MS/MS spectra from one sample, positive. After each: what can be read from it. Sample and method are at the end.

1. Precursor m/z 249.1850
95.0861:14[C7H11+] 107.0860:16[C8H11+] 119.0860:21[C9H11+] 121.1017:15[C9H13+] 133.1015:21[C10H13+] 147.0807:30[C10H11O+] 147.1170:18[C11H15+] 161.1329:14[C12H17+ (C4H8O2 lost)] 163.1485:13[C12H19+ (C4H6O2 lost)] 171.1167:16[C13H15+ (C3H10O2 lost)] 173.1326:14[C13H17+ (C3H8O2 lost)] 175.1116:15[C12H15O+ (C4H10O lost)] 189.1277:29[C13H17O+ (C3H8O lost)] 189.1643:16[C14H21+ (C2H4O2 lost)] 213.1639:31[C16H21+ (2 H2O lost)] 217.1228:27 231.1743:23[C16H23O+ (H2O lost)] 249.1855:100[C16H25O2+ (precursor)]
ID: Composition C16H25O2+; not identified further. (p = 1.00). Retention time: 9.9 min.

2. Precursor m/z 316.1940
93.0705:7[C7H9+] 107.0860:7[C8H11+] 123.0445:15[C7H7O2+] 127.0579:7[C7H11S+] 135.1170:13[C10H15+] 149.0599:12[C9H9O2+] 150.0634:11 161.1327:8[C12H17+] 169.1048:100[C10H17S+] 186.1314:27[C10H20NS+] 189.1275:8[C13H17O+] 203.1797:10[C15H23+] 215.1103:98[C11H19O2S+] 232.1368:51[C11H22NO2S+ (C5H8O lost)] 235.1328:12 253.1435:49 270.1888:13[C15H28NOS+ (CH2O2 lost)] 316.1957:8[C16H30NO3S+ (precursor)]
ID: Likely formula C16H29NO3S ([M+H]+, ion C16H30NO3S+). (p = 0.82). Retention time: 9.9 min.

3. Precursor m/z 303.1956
81.0705:20[C6H9+] 95.0862:30[C7H11+] 107.0859:21[C8H11+] 119.0859:24[C9H11+] 123.0807:21[C8H11O+] 133.1017:23[C10H13+] 145.1013:20[C11H13+] 159.1171:19[C12H15+] 183.1166:27[C14H15+] 187.1122:20[C13H15O+] 197.1328:21[C15H17+] 225.1279:20[C16H17O+ (C3H10O2 lost)] 229.1227:24[C15H17O2+ (C4H10O lost)] 243.1380:51[C16H19O2+ (C3H8O lost)] 243.1744:26[C17H23O+ (C2H4O2 lost)] 271.1332:29 285.1852:30[C19H25O2+ (H2O lost)] 303.1958:100[C19H27O3+ (precursor)]
ID: Composition C19H27O3+; not identified further. (p = 1.00). Retention time: 9.9 min.

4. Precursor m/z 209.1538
85.0291:68[C4H5O2+] 93.0705:4[C7H9+] 95.0860:3[C7H11+] 99.0446:12[C5H7O2+] 107.0861:6[C8H11+] 109.1014:4[C8H13+] 111.1172:29[C8H15+ (C5H6O2 lost)] 121.1016:6[C9H13+ (C4H8O2 lost)] 123.1172:4[C9H15+ (C4H6O2 lost)] 131.0855:3[C10H11+ (C3H10O2 lost)] 133.1014:6[C10H13+ (C3H8O2 lost)] 135.0809:5[C9H11O+ (C4H10O lost)] 135.1168:4[C10H15+ (C3H6O2 lost)] 149.0960:6[C10H13O+ (C3H8O lost)] 149.1326:6[C11H17+ (C2H4O2 lost)] 173.1331:4[C13H17+ (2 H2O lost)] 191.1436:4[C13H19O+ (H2O lost)] 209.1537:100[C13H21O2+ (precursor)]
ID: Composition C13H21O2+; not identified further. (p = 1.00). Retention time: 9.9 min.

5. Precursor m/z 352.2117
95.0861:26[C7H11+] 105.0703:24[C8H9+] 107.0860:25[C8H11+] 119.0858:28[C9H11+] 229.1589:27[C16H21O+] 231.1744:44[C16H23O+] 239.1428:24 243.1386:25[C16H19O2+] 243.1749:24[C17H23O+] 257.1537:73[C17H21O2+ (C2H9NO3 lost)] 260.2090:27 271.1698:28[C18H23O2+ (CH7NO3 lost)] 275.1642:89[C17H23O3+ (C2H7NO2 lost)] 285.1489:100[C18H21O3+ (CH9NO2 lost)] 303.1592:98[C18H23O4+ (CH7NO lost)] 317.1750:29[C19H25O4+ (H2O + NH3 lost)] 317.2112:24 335.1856:32[C19H27O5+ (NH3 lost)]
ID: Composition C19H30NO5+; not identified further. (p = 1.00). Retention time: 9.8 min.

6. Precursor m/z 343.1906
81.0705:26[C6H9+] 95.0862:22[C7H11+] 105.0705:20[C8H9+] 107.0861:20[C8H11+] 119.0859:21[C9H11+] 133.1015:23[C10H13+] 149.0598:26[C9H9O2+] 157.1016:25[C12H13+] 195.1172:22[C15H15+] 223.1127:23[C16H15O+] 223.1487:26[C17H19+] 251.1445:20[C18H19O+ (C3H8O3 lost)] 269.1529:26 283.1337:24[C18H19O3+ (C3H8O lost)] 283.1697:40[C19H23O2+ (C2H4O2 lost)] 311.1644:36[C20H23O3+ (CH4O lost)] 325.1800:22[C21H25O3+ (H2O lost)] 343.1900:100[C21H27O4+ (precursor)]
ID: Composition C21H27O4+; not identified further. (p = 1.00). Retention time: 9.9 min.

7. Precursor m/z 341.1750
81.0705:19[C6H9+] 93.0703:17[C7H9+] 95.0861:20[C7H11+] 105.0704:19[C8H9+] 107.0858:19[C8H11+] 119.0857:17[C9H11+] 121.1014:20[C9H13+] 133.1012:23[C10H13+] 157.1014:20[C12H13+] 171.1170:19[C13H15+] 223.1120:18[C16H15O+] 252.1134:17 267.1389:73[C18H19O2+ (C3H6O2 lost)] 281.1203:17 281.1538:30[C19H21O2+ (C2H4O2 lost)] 309.1483:26 326.1516:17[C20H22O4+•] 341.1748:100[C21H25O4+ (precursor)]
ID: Composition C21H25O4+; not identified further. (p = 0.99). Retention time: 9.9 min.

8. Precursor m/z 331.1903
81.0706:37[C6H9+] 95.0861:43[C7H11+] 109.1016:30[C8H13+] 133.1013:30[C10H13+] 157.1012:26[C12H13+] 197.1326:27[C15H17+] 211.1123:29[C15H15O+] 229.1222:26[C15H17O2+] 239.1435:32[C17H19O+ (C3H8O3 lost)] 257.1534:27 271.1332:40[C17H19O3+ (C3H8O lost)] 271.1696:48[C18H23O2+ (C2H4O2 lost)] 285.1852:31[C19H25O2+ (CH2O2 lost)] 299.1279:28 299.1642:39[C19H23O3+ (CH4O lost)] 313.1800:36[C20H25O3+ (H2O lost)] 313.2735:34 331.1906:100[C20H27O4+ (precursor)]
ID: Composition C20H27O4+; not identified further. (p = 1.00). Retention time: 9.9 min.

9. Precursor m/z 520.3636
86.0971:12 125.0002:6 184.0735:100 236.1494:12[C10H22NO5+] 520.3645:20[C30H50NO6+ (precursor)]
ID: lyso-DGTS or lyso-DGTA betaine lipid; LDGTS 20:5; C30H49NO6; [M+H]+. The chain is known only by its carbons and double bonds. Retention time: 9.9 min.

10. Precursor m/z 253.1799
81.0706:5[C6H9+] 95.0861:6[C7H11+] 97.0289:10[C5H5O2+] 105.0701:5[C8H9+] 109.1015:5[C8H13+] 119.0859:9[C9H11+] 123.0444:11[C7H7O2+] 133.1014:10[C10H13+] 137.0963:5[C9H13O+] 141.0548:49[C7H9O3+] 151.1122:5[C10H15O+] 161.0962:7 175.1485:6[C13H19+ (C2H6O3 lost)] 179.0857:9 179.1068:19[C11H15O2+ (C4H10O lost)] 197.1174:100[C11H17O3+ (C4H8 lost)] 221.1544:6[C14H21O2+ (CH4O lost)] 253.1803:16[C15H25O3+ (precursor)]
ID: Likely formula C15H24O3 ([M+H]+, ion C15H25O3+). (p = 0.93). Retention time: 9.9 min.

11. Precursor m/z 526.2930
79.0549:17[C6H7+] 81.0705:16[C6H9+] 91.0548:22[C7H7+] 93.0705:20[C7H9+] 95.0497:7[C6H7O+] 95.0861:14[C7H11+] 105.0703:16[C8H9+] 107.0860:12[C8H11+] 109.1016:6[C8H13+] 117.0701:8[C9H9+] 119.0858:13[C9H11+] 121.1016:7[C9H13+] 131.0856:11[C10H11+] 133.1014:11[C10H13+] 143.0858:6[C11H11+] 145.1012:8[C11H13+] 157.1010:6[C12H13+] 385.2740:100[C25H37O3+]
ID: Fragments are those of a lysophosphatidylethanolamine. Mass fits LPE 22:6, C27H44NO7P, as [M+H]+. Double-bond position and branching are not determined. Retention time: 9.9 min.

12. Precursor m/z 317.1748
107.0860:27[C8H11+] 119.0857:27[C9H11+] 133.1011:25[C10H13+] 157.1015:26[C12H13+] 169.1022:32[C13H13+] 197.1325:44[C15H17+] 211.1482:44[C16H19+] 215.1432:34[C15H19O+] 225.1274:30[C16H17O+ (C3H8O3 lost)] 239.1430:42[C17H19O+ (C2H6O3 lost)] 243.1382:55[C16H19O2+ (C3H6O2 lost)] 257.1161:30 257.1537:67[C17H21O2+ (C2H4O2 lost)] 271.1698:39[C18H23O2+ (CH2O2 lost)] 285.1492:61[C18H21O3+ (CH4O lost)] 299.1646:40[C19H23O3+ (H2O lost)] 299.2008:30 317.1749:100[C19H25O4+ (precursor)]
ID: Composition C19H25O4+; not identified further. (p = 0.99). Retention time: 9.9 min.

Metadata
Source given for the study: environmental samples
Instrument: Q Exactive
Preparation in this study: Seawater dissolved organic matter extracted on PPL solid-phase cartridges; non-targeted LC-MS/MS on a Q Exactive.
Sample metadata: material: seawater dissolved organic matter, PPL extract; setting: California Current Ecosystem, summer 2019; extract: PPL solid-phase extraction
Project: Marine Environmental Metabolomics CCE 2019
